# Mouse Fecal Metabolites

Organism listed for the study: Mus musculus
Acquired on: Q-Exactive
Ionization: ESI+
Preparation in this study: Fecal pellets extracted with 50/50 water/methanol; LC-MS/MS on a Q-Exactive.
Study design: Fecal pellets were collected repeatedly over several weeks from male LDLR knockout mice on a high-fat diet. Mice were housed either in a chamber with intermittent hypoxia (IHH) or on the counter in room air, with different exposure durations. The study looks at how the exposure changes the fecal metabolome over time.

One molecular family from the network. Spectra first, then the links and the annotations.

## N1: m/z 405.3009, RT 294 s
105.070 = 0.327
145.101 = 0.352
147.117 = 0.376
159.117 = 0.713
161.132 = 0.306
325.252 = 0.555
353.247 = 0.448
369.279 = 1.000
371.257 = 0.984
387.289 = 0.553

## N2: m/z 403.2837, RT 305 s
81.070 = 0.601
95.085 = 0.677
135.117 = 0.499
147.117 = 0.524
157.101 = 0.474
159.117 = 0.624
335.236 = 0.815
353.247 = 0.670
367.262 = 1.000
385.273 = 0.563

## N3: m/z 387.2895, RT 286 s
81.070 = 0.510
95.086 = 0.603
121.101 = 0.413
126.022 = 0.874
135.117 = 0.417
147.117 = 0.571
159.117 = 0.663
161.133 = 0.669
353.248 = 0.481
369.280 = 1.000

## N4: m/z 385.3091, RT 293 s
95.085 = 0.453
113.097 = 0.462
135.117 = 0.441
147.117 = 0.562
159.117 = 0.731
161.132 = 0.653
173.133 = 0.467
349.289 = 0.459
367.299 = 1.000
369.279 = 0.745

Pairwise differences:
N1 = N2 +H2 (2.017)
N1 = N3 +H2O (18.011)
N3 = N4 +O -CH2 (1.980)

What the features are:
N2: Neutral losses: H4O2 (two waters) to 367.262. [M+H]+ of C25H38O4; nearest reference C(=O)(CCC(C)C1CCC2C3CC(=O)C4CC(=O)CCC4(C)C3CCC12C)OC, or a close isomer.
N1: Fragments: 371.257 C24H35O3+, 369.279 C25H37O2+. Composition C25H41O4+; not identified further. Class: Steroids and steroid derivatives. Estimated probability 1.00.
N3: Composition C25H39O3+; not identified further. Class: Steroids and steroid derivatives.
N4: Main product ions: 369.279 C25H37O2+, 367.299 C26H39O+, 159.117 C12H15+. Composition C26H41O2+; not identified further. Class: Steroids and steroid derivatives. Estimated probability 1.00.
